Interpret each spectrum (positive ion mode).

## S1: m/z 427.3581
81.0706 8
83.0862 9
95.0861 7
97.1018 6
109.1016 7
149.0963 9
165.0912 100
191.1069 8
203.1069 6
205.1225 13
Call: The ion is C29H47O2+. (p = 0.94). Observed at 630 s.
Structure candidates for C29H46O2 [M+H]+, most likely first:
CC(C)=CCCC(C)=CCCC(C)CCCC1(C)CCc2c(C)c(O)c(C)c(C)c2O1 0.48
none of these 0.52
Peaks:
205.1225: C13H17O2+
203.1069: C13H15O2+
191.1069: C12H15O2+
165.0912: C10H13O2+
149.0963: C10H13O+
109.1016: C8H13+
97.1018: C7H13+
95.0861: C7H11+
83.0862: C6H11+
81.0706: C6H9+

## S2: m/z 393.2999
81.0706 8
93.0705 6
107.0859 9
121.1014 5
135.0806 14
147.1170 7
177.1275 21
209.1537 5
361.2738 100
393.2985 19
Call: The ion is C24H41O4+. (p = 0.99). Observed at 634 s.
Peaks:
393.2985: C24H41O4+ (precursor)
361.2738: C23H37O3+ (CH4O lost)
209.1537: C13H21O2+ (C11H20O2 lost)
177.1275: C12H17O+
147.1170: C11H15+
135.0806: C9H11O+
121.1014: C9H13+
107.0859: C8H11+
93.0705: C7H9+
81.0706: C6H9+

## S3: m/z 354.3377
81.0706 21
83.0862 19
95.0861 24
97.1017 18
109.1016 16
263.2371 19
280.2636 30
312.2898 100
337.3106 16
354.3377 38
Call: Ion C22H44NO2+, likely [M+H]+ of C22H43NO2; structure open. (p = 0.88). Observed at 629 s.
Peaks:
354.3377: C22H44NO2+ (precursor)
337.3106: C22H41O2+ (NH3 lost)
312.2898: C19H38NO2+ (C3H6 lost)
280.2636: C18H34NO+ (C4H10O lost)
109.1016: C8H13+
97.1017: C7H13+
95.0861: C7H11+
83.0862: C6H11+
81.0706: C6H9+

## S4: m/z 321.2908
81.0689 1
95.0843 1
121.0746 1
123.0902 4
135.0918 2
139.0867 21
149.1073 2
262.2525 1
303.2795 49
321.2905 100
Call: The ion is C20H37N2O+. (p = 1.00). Observed at 634 s.
Peaks:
321.2905: C20H37N2O+ (precursor)
303.2795: C20H35N2+ (H2O lost)
149.1073: C9H13N2+ (C11H24O lost)
139.0867: C7H11N2O+ (C13H26 lost)

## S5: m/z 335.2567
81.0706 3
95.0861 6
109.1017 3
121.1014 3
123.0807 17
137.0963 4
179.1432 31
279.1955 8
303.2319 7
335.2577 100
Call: The ion is C21H35O3+. (p = 0.99). Observed at 631 s.
Structure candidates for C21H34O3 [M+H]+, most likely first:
methyl 9-(3,4-dimethyl-5-pentylfuran-2-yl)non-8-enoate, CCCCCc1oc(C=CCCCCCCC(=O)OC)c(C)c1C 0.36
none of these 0.64
Peaks:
335.2577: C21H35O3+ (precursor)
303.2319: C20H31O2+ (CH4O lost)
279.1955: C17H27O3+ (C4H8 lost)
179.1432: C12H19O+ (C9H16O2 lost)
137.0963: C9H13O+ (C12H22O2 lost)
123.0807: C8H11O+
121.1014: C9H13+
109.1017: C8H13+
95.0861: C7H11+
81.0706: C6H9+

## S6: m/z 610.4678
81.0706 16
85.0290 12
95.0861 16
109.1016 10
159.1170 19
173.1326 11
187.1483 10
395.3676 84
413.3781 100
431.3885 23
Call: Ion C35H64NO7+, likely [M+NH4]+ of C35H60O7; structure open. (p = 0.95). Observed at 627 s.
Structure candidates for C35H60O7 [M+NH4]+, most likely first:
CCC(CCC(C)C1CCC2C3C(O)C=C4CC(OC5OC(CO)C(O)C(O)C5O)CCC4(C)C3CCC12C)C(C)C 0.26
none of these 0.74
Peaks:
431.3885: C29H51O2+ (C6H13NO5 lost)
413.3781: C29H49O+ (C6H15NO6 lost)
187.1483: C14H19+
173.1326: C13H17+
159.1170: C12H15+
109.1016: C8H13+
95.0861: C7H11+
85.0290: C4H5O2+
81.0706: C6H9+

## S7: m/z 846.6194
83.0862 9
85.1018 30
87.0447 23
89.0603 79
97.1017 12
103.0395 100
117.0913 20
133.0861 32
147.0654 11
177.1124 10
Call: Ion C42H88NO15+, likely [M+NH4]+ of C42H84O15; structure open. (p = 0.93). Observed at 633 s.
Structure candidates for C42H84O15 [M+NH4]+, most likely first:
CCCCCCCCCCCCCCCCOCCOCCOCCOCCOCCOCCOCCOCCOCCOCCOCCOCCOCC(=O)O 0.44
none of these 0.56
Peaks:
177.1124: C8H17O4+
147.0654: C6H11O4+
133.0861: C6H13O3+
117.0913: C6H13O2+
103.0395: C4H7O3+
97.1017: C7H13+
89.0603: C4H9O2+
87.0447: C4H7O2+
85.1018: C6H13+
83.0862: C6H11+

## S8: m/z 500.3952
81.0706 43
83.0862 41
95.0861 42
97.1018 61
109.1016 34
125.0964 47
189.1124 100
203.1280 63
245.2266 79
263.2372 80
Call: Ion C28H54NO6+, likely [M+NH4]+ of C28H50O6; structure open. (p = 0.98). Observed at 633 s.
Peaks:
263.2372: C18H31O+
245.2266: C18H29+
203.1280: C10H19O4+
189.1124: C9H17O4+
125.0964: C8H13O+
109.1016: C8H13+
97.1018: C7H13+
95.0861: C7H11+
83.0862: C6H11+
81.0706: C6H9+

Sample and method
Sample origin: Mus musculus
Mass spectrometer: Q Exactive
Study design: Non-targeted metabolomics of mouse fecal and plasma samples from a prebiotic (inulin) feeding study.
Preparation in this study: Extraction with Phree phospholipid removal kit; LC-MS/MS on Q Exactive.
This injection: treatment: inulin prebiotic; extract: Phree phospholipid removal kit; material: feces
Project: Plasma and Fecal Samples
Tags: metabolomics, plasma
Repository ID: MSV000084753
